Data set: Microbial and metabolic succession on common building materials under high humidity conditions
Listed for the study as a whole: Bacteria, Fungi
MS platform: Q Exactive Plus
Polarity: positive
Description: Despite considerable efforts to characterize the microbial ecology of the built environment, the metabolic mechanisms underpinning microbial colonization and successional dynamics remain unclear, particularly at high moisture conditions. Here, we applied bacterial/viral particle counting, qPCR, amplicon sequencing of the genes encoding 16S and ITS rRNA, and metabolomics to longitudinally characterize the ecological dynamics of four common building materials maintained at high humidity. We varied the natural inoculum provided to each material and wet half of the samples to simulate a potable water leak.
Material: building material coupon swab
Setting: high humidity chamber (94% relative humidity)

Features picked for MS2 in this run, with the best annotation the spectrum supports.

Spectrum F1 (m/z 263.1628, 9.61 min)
strong (>30%): 107.0492 [C7H7O+ (loss of C9H16O2)] 133.0645 [C9H9O+ (loss of C7H14O2)] 147.0800 [C10H11O+ (loss of C6H12O2)] 151.0387 [C8H7O3+ (loss of C8H16)] 161.0593 [C10H9O2+ (loss of C6H14O)] 245.1536 [C16H21O2+ (loss of H2O)]
medium (5-30%): 121.0648 [C8H9O+ (loss of C8H14O2)] 123.1171 [C9H15+ (loss of C7H8O3)] 161.0960 [C11H13O+ (loss of C5H10O2)] 175.0753 [C11H11O2+ (loss of C5H12O)] 185.0960 [C13H13O+ (loss of C3H10O2)] 217.1585 [C15H21O+ (loss of CH2O2)] 235.1689 [C15H23O2+ (loss of CO)] 263.1637 [C16H23O3+ precursor]
-> Likely formula C16H22O3 ([M+H]+, ion C16H23O3+). Confidence 0.80.

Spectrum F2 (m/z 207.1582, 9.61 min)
strong (>30%): 73.0653 [C4H9O+ (loss of C6H14O3)]
medium (5-30%): 59.0499 [C3H7O+ (loss of C7H16O3)] 84.9600 125.9865
weak (<5%): 52.9500 57.0341 107.0852 133.1015 143.9973 149.0956
-> Likely formula C10H22O4 ([M+H]+, ion C10H23O4+). Class: Organooxygen compounds. Confidence 0.97.
Structure candidates for C10H22O4 [M+H]+, most likely first: COCC(C)OCC(C)OCC(C)O 0.44; 2-[2-(2-methoxypropoxy)propoxy]propan-1-ol, COC(C)COC(C)COC(C)CO 0.04; not listed 0.52

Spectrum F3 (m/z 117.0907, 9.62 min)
strong (>30%): 59.0498 [C3H7O+ (loss of C3H6O)] 69.0340 [C4H5O+ (loss of C2H8O)] 73.0289 [C3H5O2+ (loss of C3H8)] 75.0265 89.0599 [C4H9O2+ (loss of C2H4)]
medium (5-30%): 57.0341 [C3H5O+ (loss of C3H8O)] 71.0497 [C4H7O+ (loss of C2H6O)] 72.0449 72.0813 73.0653 [C4H9O+ (loss of C2H4O)] 93.0369 99.0443 100.1125 117.0914 [C6H13O2+ precursor]
-> The ion is C6H13O2+. Confidence 0.97.

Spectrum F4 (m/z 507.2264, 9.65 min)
strong (>30%): 105.0336 [C7H5O+] 238.1217 [C16H16NO+]
medium (5-30%): 89.0599 117.0696 [C9H9+] 162.0544 224.1066 [C15H14NO+] 239.1252 245.1518 274.1793
weak (<5%): 122.0598 [C7H8NO+] 133.0859 134.0962 [C9H12N+] 256.1312 469.7881
-> Formula C32H30N2O4, ion [M+H]+. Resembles Asperphenamate (O=C(NC(COC(=O)C(Cc1ccccc1)NC(=O)c1ccccc1)Cc1ccccc1)c1ccccc1) but not peak for peak; possibly an isomer.

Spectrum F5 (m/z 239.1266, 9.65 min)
strong (>30%): 59.0498 [C3H7O+ (loss of C10H12O3)] 105.0336 [C7H5O+ (loss of C6H14O3)] 163.0750 [C10H11O2+ (loss of C3H8O2)]
medium (5-30%): 103.0756 [C5H11O2+ (loss of C8H8O2)] 149.0598 [C9H9O2+ (loss of C4H10O2)]
weak (<5%): 67.0548 89.0603 [C4H9O2+ (loss of C9H10O2)] 106.0370 109.1011 [C8H13+ (loss of C5H6O4)] 113.9366 119.0854 121.1012 [C9H13+ (loss of C4H6O4)] 164.0784 167.1834
-> Likely formula C13H18O4 ([M+H]+, ion C13H19O4+). Confidence 0.98.
Structure candidates for C13H18O4 [M+H]+, most likely first: 2-[2-(2-methoxyethoxy)ethoxy]-1-phenylethanone, COCCOCCOCC(=O)c1ccccc1 0.14; 1-(2-hydroxypropoxy)propan-2-yl benzoate, CC(O)COCC(C)OC(=O)c1ccccc1 0.09; not listed 0.77

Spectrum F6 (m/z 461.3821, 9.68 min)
strong (>30%): 67.0548 [C5H7+] 81.0702 [C6H9+] 95.0857 [C7H11+] 109.1011 [C8H13+] 121.1011 [C9H13+] 389.3410 [C26H45O2+ (loss of H8O4)]
medium (5-30%): 69.0704 [C5H9+] 83.0860 [C6H11+] 93.0703 [C7H9+] 97.1014 [C7H13+] 107.0858 [C8H11+] 123.1170 [C9H15+] 135.1167 [C10H15+] 149.1324 [C11H17+]
-> Likely formula C26H52O6 ([M+H]+, ion C26H53O6+). Confidence 0.95.
Structure candidates for C26H52O6 [M+H]+, most likely first: CCCCCCCCCC(O)C(O)CCC(O)C(O)CCCCCCCCCCC(=O)O (in silico) 0.09; 2,16,17,21-tetrahydroxyhexacosanoic acid, CCCCCC(O)CCCC(O)C(O)CCCCCCCCCCCCCC(O)C(=O)O 0.05; not listed 0.86

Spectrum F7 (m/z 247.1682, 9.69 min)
strong (>30%): 135.0437 [C8H7O2+ (loss of C8H16)] 247.1684 [C16H23O2+ precursor]
weak (<5%): 121.0648 [C8H9O+ (loss of C8H14O)] 133.0644 136.0471 145.0644 147.0799 149.0592 159.0799 163.0746
-> The ion is C16H23O2+. Confidence 0.99.

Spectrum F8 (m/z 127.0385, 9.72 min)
strong (>30%): 69.0339 [C4H5O+ (loss of C2H2O2)] 81.0340 [C5H5O+ (loss of CH2O2)] 81.0701 82.0653 109.0285 [C6H5O2+ (loss of H2O)] 109.1012 127.0389 [C6H7O3+ precursor]
medium (5-30%): 56.9415 67.0548 69.0702 71.0495 [C4H7O+ (loss of C2O2)] 79.0545 83.0859 109.0651
-> The ion is C6H7O3+. Confidence 1.00.

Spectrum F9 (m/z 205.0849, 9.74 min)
strong (>30%): 149.0228 [C8H5O3+ (loss of C4H8)]
medium (5-30%): 57.0706 [C4H9+ (loss of C8H4O3)] 87.0441 [C4H7O2+ (loss of C8H6O)]
weak (<5%): 85.0289 150.0264
-> The ion is C12H13O3+. Confidence 1.00.

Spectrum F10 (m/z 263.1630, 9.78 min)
strong (>30%): 145.0643 [C10H9O+ (loss of C6H14O2)] 161.0590 [C10H9O2+ (loss of C6H14O)]
medium (5-30%): 75.0265 133.0645 [C9H9O+ (loss of C7H14O2)] 151.0387 [C8H7O3+ (loss of C8H16)] 161.0957 [C11H13O+ (loss of C5H10O2)] 245.1532 [C16H21O2+ (loss of H2O)]
weak (<5%): 95.0859 135.0438 [C8H7O2+ (loss of C8H16O)] 146.0681 147.0800 [C10H11O+ (loss of C6H12O2)] 185.0950 221.1168 263.1664 [C16H23O3+ precursor]
-> The ion is C16H23O3+. Confidence 1.00.

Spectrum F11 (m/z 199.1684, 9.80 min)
strong (>30%): 69.0704 [C5H9+ (loss of C7H14O2)] 74.0968 111.1168 [C8H15+ (loss of C4H8O2)]
medium (5-30%): 72.0449 81.0702 [C6H9+ (loss of C6H14O2)] 83.0860 [C6H11+ (loss of C6H12O2)] 95.0856 [C7H11+ (loss of C5H12O2)] 96.9610 100.0758 114.9716 117.9595 128.9508 158.1538
weak (<5%): 158.9609
-> Likely formula C12H22O2 ([M+H]+, ion C12H23O2+). Confidence 0.94.

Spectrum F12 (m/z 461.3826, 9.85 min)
strong (>30%): 67.0547 [C5H7+] 81.0703 [C6H9+] 95.0857 [C7H11+] 109.1014 [C8H13+] 121.1011 [C9H13+] 389.3416 [C26H45O2+ (loss of H8O4)]
medium (5-30%): 69.0703 [C5H9+] 83.0857 [C6H11+] 105.0700 [C8H9+] 107.0858 [C8H11+] 123.1169 [C9H15+] 135.1167 [C10H15+] 149.1324 [C11H17+] 407.3485
-> Likely formula C26H52O6 ([M+H]+, ion C26H53O6+). Confidence 0.94.
Structure candidates for C26H52O6 [M+H]+, most likely first: CCCCCCCCCC(O)C(O)CCC(O)C(O)CCCCCCCCCCC(=O)O (in silico) 0.09; 2,16,17,21-tetrahydroxyhexacosanoic acid, CCCCCC(O)CCCC(O)C(O)CCCCCCCCCCCCCC(O)C(=O)O 0.05; not listed 0.86

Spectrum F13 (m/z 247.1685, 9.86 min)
strong (>30%): 135.0436 [C8H7O2+ (loss of C8H16)] 247.1683 [C16H23O2+ precursor]
weak (<5%): 121.0645 [C8H9O+ (loss of C8H14O)] 124.0864 136.0470
-> The ion is C16H23O2+. Confidence 0.99.
Structure candidates for C16H22O2 [M+H]+, most likely first: 2-hexyl-6-methyl-2,3-dihydrochromen-4-one, CCCCCCC1CC(=O)c2cc(C)ccc2O1 0.10; 1-(4-methoxyphenyl)non-2-en-1-one, CCCCCCC=CC(=O)c1ccc(OC)cc1 0.05; not listed 0.85

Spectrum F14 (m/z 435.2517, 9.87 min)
strong (>30%): 95.0858 [C7H11+] 107.0855 [C8H11+] 111.0803 [C7H11O+] 121.1012 [C9H13+] 123.0806 [C8H11O+] 137.0957 [C9H13O+] 145.0641 [C10H9O+] 145.1007 [C11H13+] 171.0802 [C12H11O+] 173.0957 [C12H13O+] 175.1112 [C12H15O+] 195.1162 [C15H15+] 231.1376 [C15H19O2+] 339.1575 [C21H23O4+ (loss of C7H12)]
-> The ion is C28H35O4+. Confidence 0.97.

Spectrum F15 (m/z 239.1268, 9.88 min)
strong (>30%): 59.0498 [C3H7O+ (loss of C10H12O3)] 105.0335 [C7H5O+ (loss of C6H14O3)] 163.0748 [C10H11O2+ (loss of C3H8O2)]
medium (5-30%): 91.0546 [C7H7+ (loss of C6H12O4)] 103.0752 [C5H11O2+ (loss of C8H8O2)]
weak (<5%): 95.0858 [C7H11+ (loss of C6H8O4)] 136.9259 136.9574 138.9588 164.0791
-> Likely formula C13H18O4 ([M+H]+, ion C13H19O4+). Confidence 0.99.
Structure candidates for C13H18O4 [M+H]+, most likely first: 2-[2-(2-methoxyethoxy)ethoxy]-1-phenylethanone, COCCOCCOCC(=O)c1ccccc1 0.14; 1-(2-hydroxypropoxy)propan-2-yl benzoate, CC(O)COCC(C)OC(=O)c1ccccc1 0.09; not listed 0.77

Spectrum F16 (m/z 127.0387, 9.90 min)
strong (>30%): 69.0340 [C4H5O+ (loss of C2H2O2)] 81.0339 [C5H5O+ (loss of CH2O2)] 81.0701 109.0284 [C6H5O2+ (loss of H2O)] 127.0385 [C6H7O3+ precursor]
medium (5-30%): 53.0393 [C4H5+ (loss of C2H2O3)] 55.0547 [C4H7+ (loss of C2O3)] 67.0547 71.0495 [C4H7O+ (loss of C2O2)] 79.0543 82.0655 83.0858 109.0651 109.1014
-> The ion is C6H7O3+. Confidence 0.99.

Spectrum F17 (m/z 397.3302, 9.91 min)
strong (>30%): 57.0706 67.0548 [C5H7+] 81.0703 [C6H9+] 93.0700 [C7H9+] 95.0857 [C7H11+] 107.0857 [C8H11+] 109.1014 [C8H13+] 121.1012 [C9H13+] 123.1169 [C9H15+] 135.1163 [C10H15+] 149.1319 [C11H17+] 361.3075
medium (5-30%): 69.0704 83.0859 [C6H11+]
-> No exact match. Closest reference: FA 20:2 ([M+H]+ 309.2788), shifted by +88.0524 (+C4H8O2). So [M+H]+ of C24H44O4. The formula is firmer than the structure.

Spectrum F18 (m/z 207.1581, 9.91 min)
strong (>30%): 73.0652 [C4H9O+ (loss of C6H14O3)]
medium (5-30%): 59.0498 [C3H7O+ (loss of C7H16O3)] 84.9599
weak (<5%): 81.0705 89.0601 95.0852 109.1014 111.9725 115.9640 175.1604 188.8442
-> Likely formula C10H22O4 ([M+H]+, ion C10H23O4+). Class: Organooxygen compounds. Confidence 0.97.
Structure candidates for C10H22O4 [M+H]+, most likely first: COCC(C)OCC(C)OCC(C)O 0.44; 2-[2-(2-methoxypropoxy)propoxy]propan-1-ol, COC(C)COC(C)COC(C)CO 0.04; not listed 0.52

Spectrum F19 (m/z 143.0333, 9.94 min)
strong (>30%): 125.0231 [C6H5O3+ (loss of H2O)] 143.0335 [C6H7O4+ precursor]
medium (5-30%): 55.0549 [C4H7+ (loss of C2O4)] 69.0339 [C4H5O+ (loss of C2H2O3)] 69.0452 71.0497 [C4H7O+ (loss of C2O3)] 79.0185 [C5H3O+ (loss of CH2O2 + H2O)] 83.0858 85.0651 97.0286 [C5H5O2+ (loss of CH2O2)] 97.1015 125.0960
weak (<5%): 59.0496 [C3H7O+ (loss of C3O3)] 75.0265
-> Likely formula C6H6O4 ([M+H]+, ion C6H7O4+). Confidence 0.96.
Structure candidates for C6H6O4 [M+H]+, most likely first: 5-hydroxymethyl-2-furancarboxylic acid, O=C(O)c1ccc(CO)o1 0.35; not listed 0.65

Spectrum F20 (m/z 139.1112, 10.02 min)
strong (>30%): 69.0704 [C5H9+ (loss of C4H6O)] 83.0495 [C5H7O+ (loss of C4H8)] 93.0701 [C7H9+ (loss of C2H6O)] 98.9614 98.9842 116.9719 121.1011 [C9H13+ (loss of H2O)] 139.1115 [C9H15O+ precursor]
medium (5-30%): 67.0548 [C5H7+ (loss of C4H8O)] 79.0546 [C6H7+ (loss of C3H8O)] 81.0703 [C6H9+ (loss of C3H6O)] 95.0857 [C7H11+ (loss of C2H4O)] 97.0650 [C6H9O+ (loss of C3H6)] 121.0398
-> The ion is C9H15O+. Confidence 1.00.

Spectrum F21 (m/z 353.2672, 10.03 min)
strong (>30%): 67.0548 [C5H7+] 81.0703 [C6H9+] 93.0702 [C7H9+] 95.0858 [C7H11+] 107.0856 [C8H11+] 109.1012 [C8H13+] 121.1010 [C9H13+] 135.1165 [C10H15+] 149.1324 [C11H17+] 261.2204 [C18H29O+ (loss of C3H8O3)]
medium (5-30%): 79.0547 [C6H7+] 123.1168 [C9H15+] 159.1165 [C12H15+ (loss of C9H22O4)] 173.1321 [C13H17+ (loss of C8H20O4)]
-> Lipid MG 18:3 (C21H36O4, [M+H]+); chains and positions are not fixed. Confidence 0.93.

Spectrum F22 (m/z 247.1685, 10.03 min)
strong (>30%): 135.0437 [C8H7O2+ (loss of C8H16)] 247.1685 [C16H23O2+ precursor]
weak (<5%): 55.0548 121.0648 124.0866 136.0472 149.0590 149.1429
-> The ion is C16H23O2+. Confidence 0.99.
Structure candidates for C16H22O2 [M+H]+, most likely first: 2-hexyl-6-methyl-2,3-dihydrochromen-4-one, CCCCCCC1CC(=O)c2cc(C)ccc2O1 0.10; 1-(4-methoxyphenyl)non-2-en-1-one, CCCCCCC=CC(=O)c1ccc(OC)cc1 0.05; not listed 0.85

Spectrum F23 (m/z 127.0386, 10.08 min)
strong (>30%): 69.0339 [C4H5O+ (loss of C2H2O2)] 81.0338 [C5H5O+ (loss of CH2O2)] 81.0700 109.0283 [C6H5O2+ (loss of H2O)] 109.1014 127.0391 [C6H7O3+ precursor]
medium (5-30%): 55.0548 [C4H7+ (loss of C2O3)] 67.0546 72.9200 82.0657 85.0291 [C4H5O2+ (loss of C2H2O)] 97.0287 [C5H5O2+ (loss of CH2O)] 109.0648 110.0605
-> The ion is C6H7O3+. Confidence 1.00.

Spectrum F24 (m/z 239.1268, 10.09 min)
strong (>30%): 59.0498 [C3H7O+ (loss of C10H12O3)] 105.0336 [C7H5O+ (loss of C6H14O3)] 163.0748 [C10H11O2+ (loss of C3H8O2)]
medium (5-30%): 95.0858 [C7H11+ (loss of C6H8O4)] 103.0755 [C5H11O2+ (loss of C8H8O2)] 164.0790
weak (<5%): 89.0599 [C4H9O2+ (loss of C9H10O2)] 91.0311 91.0546 95.0495 109.1007 149.0594 [C9H9O2+ (loss of C4H10O2)] 201.2176 213.9252
-> Likely formula C13H18O4 ([M+H]+, ion C13H19O4+). Confidence 0.98.
Structure candidates for C13H18O4 [M+H]+, most likely first: 2-[2-(2-methoxyethoxy)ethoxy]-1-phenylethanone, COCCOCCOCC(=O)c1ccccc1 0.14; 1-(2-hydroxypropoxy)propan-2-yl benzoate, CC(O)COCC(C)OC(=O)c1ccccc1 0.09; not listed 0.77

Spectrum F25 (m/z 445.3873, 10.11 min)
strong (>30%): 67.0548 [C5H7+] 81.0703 [C6H9+] 95.0858 [C7H11+] 100.1123 109.1011 [C8H13+]
medium (5-30%): 69.0706 [C5H9+] 83.0859 [C6H11+] 97.1013 [C7H13+] 107.0858 [C8H11+] 121.1015 [C9H13+] 123.1171 [C9H15+] 135.1164 [C10H15+] 373.3463 [C26H45O+ (loss of H8O4)] 391.3549 [C26H47O2+ (loss of 3 H2O)]
-> Likely formula C26H52O5 ([M+H]+, ion C26H53O5+). Confidence 0.98.

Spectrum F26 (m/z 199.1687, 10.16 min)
strong (>30%): 69.0704 [C5H9+ (loss of C7H14O2)] 74.0968 111.1167 [C8H15+ (loss of C4H8O2)]
medium (5-30%): 100.0760 117.9596 121.1013 [C9H13+ (loss of C3H10O2)] 157.1009 158.1537
weak (<5%): 50.0544 55.0549 [C4H7+ (loss of C8H16O2)] 72.9198 83.0858 [C6H11+ (loss of C6H12O2)] 123.1174 128.9511
-> Likely formula C12H22O2 ([M+H]+, ion C12H23O2+). Confidence 0.96.

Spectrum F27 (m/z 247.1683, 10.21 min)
strong (>30%): 135.0437 [C8H7O2+ (loss of C8H16)] 247.1685 [C16H23O2+ precursor]
medium (5-30%): 124.0867
weak (<5%): 136.0474 205.1323
-> The ion is C16H23O2+. Confidence 0.99.
Structure candidates for C16H22O2 [M+H]+, most likely first: 2-hexyl-6-methyl-2,3-dihydrochromen-4-one, CCCCCCC1CC(=O)c2cc(C)ccc2O1 0.10; 1-(4-methoxyphenyl)non-2-en-1-one, CCCCCCC=CC(=O)c1ccc(OC)cc1 0.05; not listed 0.85

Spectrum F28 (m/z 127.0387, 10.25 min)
strong (>30%): 69.0340 [C4H5O+ (loss of C2H2O2)] 81.0338 [C5H5O+ (loss of CH2O2)] 81.0703 109.0284 [C6H5O2+ (loss of H2O)] 109.1009 127.0392 [C6H7O3+ precursor]
medium (5-30%): 67.0546 71.0498 [C4H7O+ (loss of C2O2)] 79.0544 82.0655 83.0860 97.0285 [C5H5O2+ (loss of CH2O)] 109.0650
weak (<5%): 69.0704
-> The ion is C6H7O3+. Confidence 1.00.

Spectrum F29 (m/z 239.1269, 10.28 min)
strong (>30%): 59.0498 [C3H7O+ (loss of C10H12O3)] 105.0336 [C7H5O+ (loss of C6H14O3)] 163.0748 [C10H11O2+ (loss of C3H8O2)]
medium (5-30%): 103.0752 [C5H11O2+ (loss of C8H8O2)] 106.0369 115.8811
-> Likely formula C13H18O4 ([M+H]+, ion C13H19O4+). Confidence 0.99.
Structure candidates for C13H18O4 [M+H]+, most likely first: 2-[2-(2-methoxyethoxy)ethoxy]-1-phenylethanone, COCCOCCOCC(=O)c1ccccc1 0.14; 1-(2-hydroxypropoxy)propan-2-yl benzoate, CC(O)COCC(C)OC(=O)c1ccccc1 0.09; not listed 0.77

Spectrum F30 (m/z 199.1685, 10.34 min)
strong (>30%): 69.0704 [C5H9+ (loss of C7H14O2)] 74.0969 111.1168 [C8H15+ (loss of C4H8O2)]
medium (5-30%): 83.0860 [C6H11+ (loss of C6H12O2)] 100.0760 117.9597 158.1539
weak (<5%): 55.0549 57.0704 67.0548 70.0737 72.0448 81.0702 107.0856
-> Likely formula C12H22O2 ([M+H]+, ion C12H23O2+). Confidence 0.96.

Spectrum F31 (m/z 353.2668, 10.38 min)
strong (>30%): 67.0548 [C5H7+] 81.0703 [C6H9+] 93.0702 [C7H9+] 95.0857 [C7H11+] 107.0857 [C8H11+] 109.1012 [C8H13+] 121.1011 [C9H13+] 135.1167 [C10H15+] 149.1320 [C11H17+] 173.1319 [C13H17+ (loss of C8H20O4)] 243.2102 [C18H27+ (loss of C3H10O4)] 261.2205 [C18H29O+ (loss of C3H8O3)]
medium (5-30%): 79.0548 [C6H7+] 159.1167 [C12H15+ (loss of C9H22O4)]
-> Lipid MG 18:3 (C21H36O4, [M+H]+); chains and positions are not fixed. Confidence 0.93.

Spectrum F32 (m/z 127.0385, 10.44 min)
strong (>30%): 69.0340 [C4H5O+ (loss of C2H2O2)] 81.0337 [C5H5O+ (loss of CH2O2)] 81.0703 109.0284 [C6H5O2+ (loss of H2O)] 109.1013 127.0387 [C6H7O3+ precursor]
medium (5-30%): 53.0393 [C4H5+ (loss of C2H2O3)] 55.0184 [C3H3O+ (loss of C3H4O2)] 67.0548 71.0497 [C4H7O+ (loss of C2O2)] 82.0655 83.0859 97.0288 [C5H5O2+ (loss of CH2O)] 99.0444 [C5H7O2+ (loss of CO)]
-> The ion is C6H7O3+. May be an in-source fragment. Confidence 1.00.

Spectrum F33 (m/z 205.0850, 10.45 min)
strong (>30%): 149.0229 [C8H5O3+ (loss of C4H8)]
medium (5-30%): 57.0705 [C4H9+ (loss of C8H4O3)] 87.0445 [C4H7O2+ (loss of C8H6O)] 121.1012 [C9H13+ (loss of C3O3)] 149.1329
weak (<5%): 81.0703 95.0859 107.0859 109.1014 113.9392 150.0266
-> The ion is C12H13O3+. Class: Benzene and substituted derivatives. Confidence 1.00.
